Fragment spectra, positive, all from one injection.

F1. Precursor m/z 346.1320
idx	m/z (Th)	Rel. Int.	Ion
1	85.0286	135	C4H5O2+
2	119.0856	185	C9H11+
3	122.0271	577	C3H8NO2S+
4	131.0491	143	C9H7O+
5	133.0648	180	C9H9O+
6	133.1012	150	C10H13+
7	137.0598	999	C8H9O2+
8	138.0631	136
9	147.0805	220	C10H11O+
10	161.0962	487	C11H13O+
11	163.0755	631	C10H11O2+
12	164.0789	126
13	177.0911	692	C11H13O2+
14	178.0945	160
15	179.1069	153	C11H15O2+
16	189.0911	379	C12H13O2+
17	207.1018	240	C12H15O3+
18	346.1318	156	C15H24NO6S+ (precursor)
Annotation: Composition C15H24NO6S+; not identified further. (p = 0.98). tR 142 s.

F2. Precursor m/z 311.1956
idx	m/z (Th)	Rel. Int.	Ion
1	81.0701	226	C6H9+
2	84.0446	239	C4H6NO+
3	85.0286	181	C4H5O2+
4	97.0649	117	C6H9O+
5	101.0710	107	C4H9N2O+
6	105.0700	140	C8H9+
7	107.0856	107	C8H11+
8	123.1169	110	C9H15+
9	129.0658	239	C5H9N2O2+
10	130.0500	999	C5H8NO3+
11	134.0964	295	C9H12N+
12	137.1325	102	C10H17+
13	147.0764	536	C5H11N2O3+
14	147.1168	205	C11H15+
15	162.0913	158	C10H12NO+
16	165.1276	185	C11H17O+
17	239.1392	226	C12H19N2O3+ (C4H8O lost)
18	311.1938	213	C16H27N2O4+ (precursor)
Annotation: Likely formula C16H26N2O4 ([M+H]+, ion C16H27N2O4+). (p = 0.94). tR 152 s.

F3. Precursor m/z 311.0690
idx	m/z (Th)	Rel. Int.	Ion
1	60.0813	45	C3H10N+
2	76.0218	78	C2H6NS+
3	81.0701	39
4	85.0286	274	C4H5O2+
5	107.0491	37
6	118.0321	79	C4H8NOS+
7	122.0271	999	C3H8NO2S+
8	130.0500	57	C5H8NO3+
9	132.0115	41	C4H6NO2S+
10	133.0649	94	C9H9O+
11	134.0602	50	C8H8NO+
12	146.0272	96	C5H8NO2S+
13	148.0394	604	C8H6NO2+
14	164.0377	712	C5H10NO3S+
15	179.0701	36
16	191.0703	228	C11H11O3+
17	209.0809	47	C11H13O4+
18	293.1364	42
Annotation: Likely formula C13H14N2O5S ([M+H]+, ion C13H15N2O5S+). (p = 0.94). tR 144 s.

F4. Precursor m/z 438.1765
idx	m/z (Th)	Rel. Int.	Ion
1	85.0285	34
2	107.0491	157	C7H7O+
3	133.0648	999	C9H9O+
4	134.0681	38
5	141.0182	56	C6H5O4+
6	209.1176	24
7	227.1071	196	C15H15O2+
8	227.1281	38
Annotation: Likely formula C21H24O9 ([M+NH4]+, ion C21H28NO9+). (p = 0.99). tR 145 s.

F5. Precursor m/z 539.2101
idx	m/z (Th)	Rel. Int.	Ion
1	131.0492	49	C9H7O+
2	133.0648	89	C9H9O+
3	137.0598	245	C8H9O2+
4	151.0756	37
5	163.0755	566	C10H11O2+
6	164.0793	23
7	169.0859	29
8	175.0755	36
9	177.0911	999	C11H13O2+
10	178.0946	39
11	191.0703	22
12	195.1016	51	C11H15O3+
13	209.0811	27
14	221.0814	21
15	221.1174	212	C13H17O3+
16	311.1272	38
17	447.3470	20
Annotation: Likely formula C26H34O12 ([M+H]+, ion C26H35O12+). (p = 0.99). tR 143 s.

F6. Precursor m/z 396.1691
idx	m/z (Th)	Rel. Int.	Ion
1	55.0547	25
2	61.0111	64	C2H5S+
3	83.0856	49	C6H11+
4	85.0285	49	C4H5O2+
5	97.1012	188	C7H13+
6	107.0855	21
7	113.0233	29
8	115.0576	54	C6H11S+
9	125.0961	381	C8H13O+
10	141.0182	31
11	143.1067	146	C8H15O2+
12	159.0289	24
13	203.1100	999	C10H19O2S+
14	204.1134	55
15	220.1368	284	C10H22NO2S+
16	379.1422	26
17	396.1686	34	C16H30NO8S+ (precursor)
Annotation: Ion formula probably C16H30NO8S+. (p = 0.78). tR 154 s.

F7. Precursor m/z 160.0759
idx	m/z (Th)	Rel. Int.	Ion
1	57.0704	47
2	72.0811	42
3	76.0395	29
4	91.0543	47	C7H7+ (C3H3NO lost)
5	100.0758	61
6	105.0700	41	C8H9+ (C2HNO lost)
7	117.0574	37
8	117.0700	26
9	118.0652	999	C8H8N+ (C2H2O lost)
10	119.0686	33
11	119.0856	21
12	129.0700	33
13	130.0651	33	C9H8N+ (CH2O lost)
14	131.0729	48
15	131.0855	70
16	132.0808	335	C9H10N+ (CO lost)
17	133.0648	56
18	160.0757	294	C10H10NO+ (precursor)
Annotation: [M+H]+ of C10H9NO. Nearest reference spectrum Indole-3-acetaldehyde, O=CCc1c[nH]c2ccccc12; the fit is partial, so an isomer is as likely. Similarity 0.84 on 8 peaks. tR 149 s.

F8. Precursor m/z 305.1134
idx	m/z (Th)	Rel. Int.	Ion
1	60.0812	44
2	85.0286	323
3	101.0234	169	C4H5O3+
4	130.0652	362	C9H8N+ indolylmethyl (quinolinium)
5	132.0807	75	C9H10N+ (*Cc1c[nH]c2ccccc12)
6	144.0807	50	C10H10N+
7	146.0601	332	C9H8NO+
8	159.0918	627	C10H11N2+ tryptophan immonium
9	170.0601	82	C11H8NO+
10	180.1020	107
11	187.0866	50	C11H11N2O+
12	188.0706	999	C11H10NO2+ (*C(Cc1c[nH]c2ccccc12)C(=O)O)
13	189.0741	51
14	205.0973	84	C11H13N2O2+
15	241.0973	184	C14H13N2O2+ (CH2O2 + H2O lost)
16	259.1075	393	C14H15N2O3+ (CH2O2 lost)
17	269.0920	60	C15H13N2O3+ (2 H2O lost)
18	287.1021	81	C15H15N2O4+ (H2O lost)
Annotation: Putatively 2-(3-carboxypropanoylamino)-3-indol-3-ylpropanoic acid (C15H16N2O5, [M+H]+): O=C(O)CCC(O)=NC(Cc1c[nH]c2ccccc12)C(=O)O. tR 153 s.

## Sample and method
Organism: Homo sapiens
Acquired on: Q Exactive
This injection: extract: methanol; method: C18 positive ESI, Q Exactive; clinical group: healthy; material: urine
Study: Amerindians UrbanizationGradient
Keywords: feces, urine, skin, urban
